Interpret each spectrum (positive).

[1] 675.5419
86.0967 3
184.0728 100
Ion C37H76N2O6P+, likely [M+H]+ of C37H75N2O6P; structure open. Confidence 0.96. Retention 8.1 min. Collision energy 25.
Assigned peaks: 184.0728 C5H15NO4P+

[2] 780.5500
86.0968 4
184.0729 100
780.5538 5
Ion C44H79NO8P+, likely [M+H]+ of C44H78NO8P; structure open. Class: Glycerophospholipids. Confidence 1.00. Retention 8.1 min. Collision energy 25.
Assigned peaks: 184.0729 C5H15NO4P+ | 780.5538 precursor

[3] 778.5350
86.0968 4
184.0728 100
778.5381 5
Ion C44H77NO8P+, likely [M+H]+ of C44H76NO8P; structure open. Confidence 0.97. Retention 8.1 min. Collision energy 25.
Assigned peaks: 86.0968 C5H12N+ | 184.0728 C5H15NO4P+ | 778.5381 precursor

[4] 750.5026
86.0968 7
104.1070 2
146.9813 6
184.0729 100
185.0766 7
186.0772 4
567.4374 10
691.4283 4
The ion is C40H74NNaO8P+. Class: Glycerophospholipids. Another ion of the same compound would help confirm this. Confidence 0.97. Retention 8.1 min. Collision energy 25.
Assigned peaks: 86.0968 C5H12N+ | 146.9813 C2H5NaO4P+

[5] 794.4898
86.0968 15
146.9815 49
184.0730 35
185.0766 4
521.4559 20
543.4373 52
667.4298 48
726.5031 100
Unknown. Retention 8.1 min. Collision energy 25.

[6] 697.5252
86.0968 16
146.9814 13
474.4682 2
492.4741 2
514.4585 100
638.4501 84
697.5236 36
[M+Na]+ of SM 32:1;O2, C37H75N2O6P. Confidence 0.97. Retention 8.1 min. Collision energy 25.
Assigned peaks: 86.0968 C5H12N+ | 146.9814 C2H5NaO4P+ | 514.4585 C32H61NNaO2+ (C5H14NO4P lost) | 697.5236 precursor

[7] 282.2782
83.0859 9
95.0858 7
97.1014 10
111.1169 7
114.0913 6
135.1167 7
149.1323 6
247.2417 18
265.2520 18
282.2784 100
The ion is C18H36NO+. Possibly formed in the source. Confidence 1.00. Retention 8.1 min. Collision energy 25.
Assigned peaks: 83.0859 C6H11+ (C12H25NO lost) | 95.0858 C7H11+ (C11H25NO lost) | 97.1014 C7H13+ (C11H23NO lost) | 111.1169 C8H15+ (C10H21NO lost) | 114.0913 C6H12NO+ (C12H24 lost) | 135.1167 C10H15+ (C8H21NO lost) | 149.1323 C11H17+ (C7H19NO lost) | 247.2417 C18H31+ (H2O + NH3 lost) | 265.2520 C18H33O+ (NH3 lost) | 282.2784 precursor

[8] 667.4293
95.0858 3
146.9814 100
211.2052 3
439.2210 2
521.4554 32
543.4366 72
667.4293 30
Unknown. Retention 8.1 min. Collision energy 25.

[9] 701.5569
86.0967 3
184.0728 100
Ion C39H78N2O6P+, likely [M+H]+ of C39H77N2O6P; structure open. Confidence 1.00. Retention 8.1 min. Collision energy 25.
Assigned peaks: 184.0728 C5H15NO4P+

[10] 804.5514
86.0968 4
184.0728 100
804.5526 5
[M+H]+ of PC 38:7, C46H78NO8P. Confidence 1.00. Retention 8.1 min. Collision energy 25.
Assigned peaks: 184.0728 C5H15NO4P+ | 804.5526 precursor

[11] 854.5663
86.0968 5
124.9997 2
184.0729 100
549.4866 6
Lipid: PC 42:10 (C50H80NO8P, [M+H]+). Retention 8.1 min. Collision energy 25.
Assigned peaks: 86.0968 C5H12N+ | 184.0729 C5H15NO4P+ | 549.4866 C35H65O4+

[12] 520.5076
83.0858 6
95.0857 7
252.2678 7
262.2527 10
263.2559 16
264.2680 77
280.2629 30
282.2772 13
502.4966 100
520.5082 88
[M+H-H2O]+ of Cer 18:1;O2/16:0, C34H67NO3 (rule-based lipid annotation). Retention 8.1 min. Collision energy 25.
Assigned peaks: 83.0858 C6H11+ | 95.0857 C7H11+ | 252.2678 C17H34N+ | 262.2527 C18H32N+ | 264.2680 C18H34N+ | 280.2629 C18H34NO+ | 520.5082 precursor

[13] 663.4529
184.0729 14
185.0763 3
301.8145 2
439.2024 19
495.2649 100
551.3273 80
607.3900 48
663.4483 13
[M+H]+, C42H63O4P, CC(C)(C)c1cc(C(C)(C)C)ccc1OP(=O)(Oc1ccc(C(C)(C)C)cc1C(C)(C)C)Oc1ccc(C(C)(C)C)cc1C(C)(C)C, Tris(2,4-di-tert-butylphenyl)phosphate [level 2]. Retention 8.1 min. Collision energy 25.
Assigned peaks: 439.2024 C26H32O4P+ | 495.2649 C30H40O4P+ (C12H24 lost) | 551.3273 C34H48O4P+ (C8H16 lost) | 607.3900 C38H56O4P+ (C4H8 lost) | 663.4483 precursor

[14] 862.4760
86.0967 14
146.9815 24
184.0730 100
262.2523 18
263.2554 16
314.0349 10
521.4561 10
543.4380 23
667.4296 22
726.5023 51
Not annotated. Retention 8.1 min. Collision energy 25.

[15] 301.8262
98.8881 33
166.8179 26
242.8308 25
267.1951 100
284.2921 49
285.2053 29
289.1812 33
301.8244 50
Not annotated. Retention 8.1 min. Collision energy 25.

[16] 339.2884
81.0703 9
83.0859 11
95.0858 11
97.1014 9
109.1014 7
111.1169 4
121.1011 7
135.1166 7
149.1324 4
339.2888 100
The ion is C21H39O3+. Possibly formed in the source. Confidence 1.00. Retention 8.1 min. Collision energy 25.
Assigned peaks: 81.0703 C6H9+ | 83.0859 C6H11+ | 95.0858 C7H11+ | 97.1014 C7H13+ | 109.1014 C8H13+ | 111.1169 C8H15+ | 121.1011 C9H13+ | 135.1166 C10H15+ | 149.1324 C11H17+ (C10H22O3 lost) | 339.2888 precursor

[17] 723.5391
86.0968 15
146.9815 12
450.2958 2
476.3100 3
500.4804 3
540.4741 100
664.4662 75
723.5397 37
[M+Na]+ of SM 34:2;O2, C39H77N2O6P. Confidence 0.99. Retention 8.1 min. Collision energy 25.
Assigned peaks: 86.0968 C5H12N+ | 146.9815 C2H5NaO4P+ | 540.4741 C34H63NNaO2+ (C5H14NO4P lost) | 664.4662 C36H68NNaO6P+ (C3H9N lost) | 723.5397 precursor

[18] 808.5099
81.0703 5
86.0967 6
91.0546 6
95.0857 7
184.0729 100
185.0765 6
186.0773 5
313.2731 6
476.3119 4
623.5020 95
Ion C44H75NO10P+, likely [M+H]+ of C44H74NO10P; structure open. Confidence 0.99. Retention 8.1 min. Collision energy 25.
Assigned peaks: 81.0703 C6H9+ | 86.0967 C5H12N+ | 91.0546 C7H7+ | 95.0857 C7H11+ | 184.0729 C5H15NO4P+ | 313.2731 C19H37O3+

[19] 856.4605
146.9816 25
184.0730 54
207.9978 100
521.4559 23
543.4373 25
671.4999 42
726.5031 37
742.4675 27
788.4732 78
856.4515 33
Unassigned. Retention 8.1 min. Collision energy 25.

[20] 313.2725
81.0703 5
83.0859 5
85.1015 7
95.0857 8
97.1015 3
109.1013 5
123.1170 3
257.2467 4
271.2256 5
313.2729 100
The ion is C19H37O3+. Possibly formed in the source. Confidence 1.00. Retention 8.2 min. Collision energy 25.
Assigned peaks: 81.0703 C6H9+ | 83.0859 C6H11+ | 85.1015 C6H13+ | 95.0857 C7H11+ | 97.1015 C7H13+ | 109.1013 C8H13+ | 123.1170 C9H15+ (C10H22O3 lost) | 257.2467 C16H33O2+ (C3H4O lost) | 313.2729 precursor

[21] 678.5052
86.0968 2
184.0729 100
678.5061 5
Ion C36H73NO8P+, likely [M+H]+ of C36H72NO8P; structure open. Confidence 1.00. Retention 8.2 min. Collision energy 25.
Assigned peaks: 184.0729 C5H15NO4P+ | 678.5061 precursor

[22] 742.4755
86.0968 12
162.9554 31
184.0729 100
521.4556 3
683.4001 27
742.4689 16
Not annotated. Retention 8.2 min. Collision energy 25.

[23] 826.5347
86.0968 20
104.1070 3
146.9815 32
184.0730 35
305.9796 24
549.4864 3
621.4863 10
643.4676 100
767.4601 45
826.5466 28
Ion C46H78NNaO8P+, likely [M+Na]+ of C46H78NO8P; structure open. Confidence 0.96. Retention 8.2 min. Collision energy 25.
Assigned peaks: 86.0968 C5H12N+ | 146.9815 C2H5NaO4P+ | 643.4676 C34H69NaO7P+ (C12H9NO lost)

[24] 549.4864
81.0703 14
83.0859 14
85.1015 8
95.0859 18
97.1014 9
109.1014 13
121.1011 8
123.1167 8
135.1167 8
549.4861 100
The ion is C35H65O4+. Confidence 1.00. Retention 8.2 min. Collision energy 25.
Assigned peaks: 81.0703 C6H9+ | 83.0859 C6H11+ | 85.1015 C6H13+ | 95.0859 C7H11+ | 97.1014 C7H13+ | 109.1014 C8H13+ | 121.1011 C9H13+ | 123.1167 C9H15+ | 135.1167 C10H15+ | 549.4861 precursor

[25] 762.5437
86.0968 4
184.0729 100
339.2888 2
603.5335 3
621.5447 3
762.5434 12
Lipid: PC O-36:7 (C44H76NO7P, [M+H]+). Only the total of carbons and double bonds is known. Retention 8.2 min. Collision energy 25.
Assigned peaks: 86.0968 C5H12N+ | 184.0729 C5H15NO4P+ | 762.5434 precursor

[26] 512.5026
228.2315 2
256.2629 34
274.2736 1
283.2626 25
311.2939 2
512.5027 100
The ion is C32H66NO3+. Confidence 0.99. Retention 8.2 min. Collision energy 25.
Assigned peaks: 228.2315 C14H30NO+ | 256.2629 C16H34NO+ | 283.2626 C18H35O2+ | 311.2939 C20H39O2+ | 512.5027 precursor

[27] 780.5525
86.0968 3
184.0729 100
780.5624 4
Ion C44H79NO8P+, likely [M+H]+ of C44H78NO8P; structure open. Confidence 1.00. Retention 8.2 min. Collision energy 25.
Assigned peaks: 184.0729 C5H15NO4P+ | 780.5624 precursor

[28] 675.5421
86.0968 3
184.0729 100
Ion C37H76N2O6P+, likely [M+H]+ of C37H75N2O6P; structure open. Confidence 0.96. Retention 8.2 min. Collision energy 25.
Assigned peaks: 184.0729 C5H15NO4P+

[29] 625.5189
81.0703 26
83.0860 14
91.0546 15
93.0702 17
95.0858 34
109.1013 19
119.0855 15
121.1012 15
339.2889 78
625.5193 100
The ion is C41H69O4+. Confidence 0.98. Retention 8.2 min. Collision energy 25.
Assigned peaks: 81.0703 C6H9+ | 83.0860 C6H11+ | 91.0546 C7H7+ | 93.0702 C7H9+ | 95.0858 C7H11+ | 109.1013 C8H13+ | 119.0855 C9H11+ | 121.1012 C9H13+ | 339.2889 C21H39O3+ | 625.5193 precursor

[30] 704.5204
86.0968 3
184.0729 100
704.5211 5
[M+H]+ of PC 30:1, C38H74NO8P. Confidence 0.99. Retention 8.2 min. Collision energy 25.
Assigned peaks: 184.0729 C5H15NO4P+ | 704.5211 precursor

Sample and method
Source: Homo sapiens
Acquired on: ABI Sciex 6600 TripleTOF
Genotype: circLARP2 knockout
Strain: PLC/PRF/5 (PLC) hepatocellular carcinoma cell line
Material: Cultured cells
Sample: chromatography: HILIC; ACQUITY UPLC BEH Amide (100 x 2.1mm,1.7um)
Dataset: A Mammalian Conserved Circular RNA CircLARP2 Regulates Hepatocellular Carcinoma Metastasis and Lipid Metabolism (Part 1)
